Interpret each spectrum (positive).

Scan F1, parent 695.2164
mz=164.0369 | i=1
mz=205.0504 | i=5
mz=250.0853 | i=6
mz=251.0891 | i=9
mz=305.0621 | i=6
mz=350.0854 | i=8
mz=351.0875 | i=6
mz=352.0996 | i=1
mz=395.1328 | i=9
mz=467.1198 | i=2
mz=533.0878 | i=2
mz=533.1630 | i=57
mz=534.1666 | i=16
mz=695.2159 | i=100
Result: Likely formula C30H40O17 ([M+Na]+, ion C30H40NaO17+). tR 100 s.

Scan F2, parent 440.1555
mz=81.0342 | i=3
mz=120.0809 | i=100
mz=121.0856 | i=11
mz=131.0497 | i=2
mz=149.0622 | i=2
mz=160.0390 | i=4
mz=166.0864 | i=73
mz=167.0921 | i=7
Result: Level 4: C20H26NO10+. tR 34 s.

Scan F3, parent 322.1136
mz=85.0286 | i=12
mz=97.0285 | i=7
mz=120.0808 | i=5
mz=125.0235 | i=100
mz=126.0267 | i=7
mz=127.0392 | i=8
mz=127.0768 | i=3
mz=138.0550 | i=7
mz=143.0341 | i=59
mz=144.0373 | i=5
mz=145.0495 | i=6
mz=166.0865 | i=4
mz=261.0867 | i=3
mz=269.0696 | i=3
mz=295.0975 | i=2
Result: The ion is C12H20NO9+. Likely class: Organooxygen compounds. tR 32 s.

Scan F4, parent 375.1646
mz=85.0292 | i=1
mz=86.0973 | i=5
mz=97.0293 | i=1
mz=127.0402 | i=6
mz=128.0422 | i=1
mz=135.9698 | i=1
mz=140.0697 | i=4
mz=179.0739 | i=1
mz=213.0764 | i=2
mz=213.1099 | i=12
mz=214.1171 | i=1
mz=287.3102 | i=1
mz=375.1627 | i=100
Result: No annotation. tR 86 s.

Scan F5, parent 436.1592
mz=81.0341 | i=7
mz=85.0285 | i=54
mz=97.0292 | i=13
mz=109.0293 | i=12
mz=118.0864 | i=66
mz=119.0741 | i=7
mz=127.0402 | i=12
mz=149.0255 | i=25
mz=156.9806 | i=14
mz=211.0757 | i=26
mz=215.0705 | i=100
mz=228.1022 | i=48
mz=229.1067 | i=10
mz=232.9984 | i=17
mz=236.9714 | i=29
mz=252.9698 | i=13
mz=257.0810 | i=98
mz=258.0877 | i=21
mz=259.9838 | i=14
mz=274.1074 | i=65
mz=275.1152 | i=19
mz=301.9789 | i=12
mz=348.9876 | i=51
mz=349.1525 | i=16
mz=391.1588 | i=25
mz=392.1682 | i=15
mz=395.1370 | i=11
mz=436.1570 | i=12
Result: Likely formula C21H25NO9 ([M+H]+, ion C21H26NO9+). tR 100 s.
Possible structures for C21H25NO9 [M+H]+ (probability): NC(Cc1ccc(Oc2ccc(OC3OC(CO)C(O)C(O)C3O)cc2)cc1)C(=O)O (in silico): 15% | something else: 85%

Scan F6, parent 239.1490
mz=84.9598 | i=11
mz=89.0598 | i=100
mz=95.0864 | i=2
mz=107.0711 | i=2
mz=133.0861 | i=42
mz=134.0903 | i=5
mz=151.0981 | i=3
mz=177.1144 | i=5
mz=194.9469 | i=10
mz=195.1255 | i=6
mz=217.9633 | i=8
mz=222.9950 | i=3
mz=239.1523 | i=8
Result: Fragments: 133.0861 C6H13O3+, 89.0598 C4H9O2+. The ion is C10H23O6+. Likely class: Organooxygen compounds. Possibly formed in the source. tR 56 s.

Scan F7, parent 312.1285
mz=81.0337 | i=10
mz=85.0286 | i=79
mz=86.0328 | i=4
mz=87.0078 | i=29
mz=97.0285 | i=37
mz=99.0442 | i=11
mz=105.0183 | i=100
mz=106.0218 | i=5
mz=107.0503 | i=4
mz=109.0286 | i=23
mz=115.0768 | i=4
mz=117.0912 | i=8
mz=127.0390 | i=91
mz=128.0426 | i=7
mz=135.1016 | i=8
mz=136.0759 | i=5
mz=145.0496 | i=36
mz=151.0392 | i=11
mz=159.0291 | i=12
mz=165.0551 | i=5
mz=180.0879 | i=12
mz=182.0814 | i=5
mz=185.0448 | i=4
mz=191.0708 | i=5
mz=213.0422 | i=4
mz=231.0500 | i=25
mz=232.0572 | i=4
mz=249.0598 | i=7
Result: Likely formula C11H18O9 ([M+NH4]+, ion C11H22NO9+). Likely class: Organooxygen compounds. tR 35 s.
Possible structures for C11H18O9 [M+NH4]+ (probability): CCOC1OC(COC(=O)CC(=O)O)C(O)C(O)C1O (in silico): 19% | something else: 81%

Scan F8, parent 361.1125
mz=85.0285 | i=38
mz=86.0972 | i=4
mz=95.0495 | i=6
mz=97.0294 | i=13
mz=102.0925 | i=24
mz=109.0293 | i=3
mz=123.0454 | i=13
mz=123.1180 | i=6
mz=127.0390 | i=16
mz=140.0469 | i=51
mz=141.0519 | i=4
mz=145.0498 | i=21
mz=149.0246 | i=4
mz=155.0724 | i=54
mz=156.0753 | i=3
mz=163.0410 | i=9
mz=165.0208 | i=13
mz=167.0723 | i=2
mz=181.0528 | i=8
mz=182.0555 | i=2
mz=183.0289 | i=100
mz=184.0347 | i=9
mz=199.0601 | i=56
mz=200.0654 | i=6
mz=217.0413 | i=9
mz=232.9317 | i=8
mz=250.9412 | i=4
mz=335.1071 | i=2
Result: Glucosyringic acid, COc1cc(C(=O)O)cc(OC)c1OC1OC(CO)C(O)C(O)C1O or a close isomer (C15H20O10, [M+H]+). tR 80 s.
Possible structures for C15H20O10 [M+H]+ (probability): Glucosyringic acid, COc1cc(C(=O)O)cc(OC)c1OC1OC(CO)C(O)C(O)C1O: 43% | Benzoic acid + 1O, 2MeO, O-Hex, COc1cc(C(=O)OC2OC(CO)C(O)C(O)C2O)cc(OC)c1O: 6% | COc1cc(C(=O)OC2OC(CO)C(O)C(O)C2O)cc(O)c1OC: 3% | something else: 48%

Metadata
Organism: Zea mays
Mass spectrometer: Q-Exactive
Preparation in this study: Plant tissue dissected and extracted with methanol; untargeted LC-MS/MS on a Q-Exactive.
Extract: methanol
Treatment: untreated control
Material: corn plant tissue
Project: Corn-Bacillus Interaction V
Repository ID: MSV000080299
